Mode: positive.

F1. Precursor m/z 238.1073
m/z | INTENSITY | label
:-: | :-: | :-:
56.965 | 42 | 
57.071 | 45 | C4H9+
67.055 | 46 | C5H7+
81.070 | 58 | C6H9+
89.060 | 59 | C4H9O2+
95.086 | 55 | C7H11+
190.925 | 43 | 
192.065 | 100 | C10H10NO3+ (C2H6O lost)
213.941 | 88 | 
238.105 | 42 | C12H16NO4+ (precursor)
Interpretation: The ion is C12H16NO4+. Confidence 0.98. Retention 5.9 min.

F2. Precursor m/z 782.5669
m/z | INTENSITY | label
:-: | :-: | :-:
57.071 | 4 | 
60.081 | 6 | C3H10N+
67.055 | 4 | 
71.073 | 6 | 
86.097 | 43 | C5H12N+
95.086 | 4 | 
125.000 | 22 | 
146.982 | 16 | C2H5NaO4P+
184.073 | 100 | 
599.500 | 4 | 
Interpretation: The ion is C42H82NNaO8P+. Confidence 0.95. Retention 5.6 min.

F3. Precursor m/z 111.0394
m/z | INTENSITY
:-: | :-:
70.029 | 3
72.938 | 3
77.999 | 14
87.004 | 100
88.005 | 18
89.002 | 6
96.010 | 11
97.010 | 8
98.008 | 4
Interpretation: Unknown. Retention 6.0 min.

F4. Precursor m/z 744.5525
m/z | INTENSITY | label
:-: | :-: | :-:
60.081 | 6 | C3H10N+
67.055 | 7 | C5H7+
81.070 | 8 | C6H9+
86.097 | 30 | C5H12N+
95.086 | 6 | C7H11+
125.000 | 20 | C2H6O4P+
184.073 | 100 | C5H15NO4P+
185.077 | 4 | 
603.533 | 13 | C39H71O4+
604.537 | 5 | 
Interpretation: The ion is C41H79NO8P+. Confidence 0.99. Retention 5.6 min.

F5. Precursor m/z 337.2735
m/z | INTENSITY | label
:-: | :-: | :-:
55.055 | 67 | C4H7+
57.071 | 49 | C4H9+
67.055 | 88 | C5H7+
69.070 | 84 | C5H9+
81.070 | 100 | C6H9+
83.086 | 55 | C6H11+
93.070 | 47 | C7H9+
95.086 | 96 | C7H11+
109.101 | 39 | C8H13+
337.273 | 89 | C21H37O3+ (precursor)
Interpretation: The ion is best explained as C21H37O3+. Retention 5.8 min.

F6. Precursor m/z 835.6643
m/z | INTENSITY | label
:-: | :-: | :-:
60.081 | 5 | C3H10N+
71.073 | 5 | 
86.097 | 39 | C5H12N+
125.000 | 21 | 
146.982 | 7 | C2H5NaO4P+
184.073 | 100 | 
185.077 | 4 | 
207.998 | 4 | C3H8NNaO6P+
651.533 | 8 | 
776.593 | 4 | C44H84NNaO6P+ (C3H9N lost)
Interpretation: The ion is C47H93N2NaO6P+. Confidence 0.92. Retention 5.6 min.

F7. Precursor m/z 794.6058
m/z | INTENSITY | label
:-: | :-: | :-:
57.071 | 13 | C4H9+
67.055 | 13 | C5H7+
81.070 | 11 | C6H9+
86.097 | 30 | C5H12N+
91.055 | 16 | C7H7+
125.000 | 21 | C2H6O4P+
184.073 | 100 | C5H15NO4P+
651.533 | 11 | 
652.537 | 30 | 
653.544 | 12 | 
Interpretation: Level 3: PC O-38:5 | C46H84NO7P | [M+H]+. Sum composition; the individual chains are not resolved. Retention 5.6 min.

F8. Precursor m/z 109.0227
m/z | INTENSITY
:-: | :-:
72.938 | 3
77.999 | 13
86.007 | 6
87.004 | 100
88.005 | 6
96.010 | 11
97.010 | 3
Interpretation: Unknown. Retention 6.0 min.

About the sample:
Organism or sample type: Mus musculus
MS platform: Q Exactive Plus
Study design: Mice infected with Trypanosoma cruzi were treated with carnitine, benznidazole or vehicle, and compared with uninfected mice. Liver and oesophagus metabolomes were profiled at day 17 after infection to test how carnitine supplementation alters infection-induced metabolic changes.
Sample metadata: strain: C3H/HeJ; time: 17 days after infection; material: oesophagus; treatment: infected, carnitine; method: C8 column, positive mode, Q Exactive Plus; health: acute Chagas disease
Title: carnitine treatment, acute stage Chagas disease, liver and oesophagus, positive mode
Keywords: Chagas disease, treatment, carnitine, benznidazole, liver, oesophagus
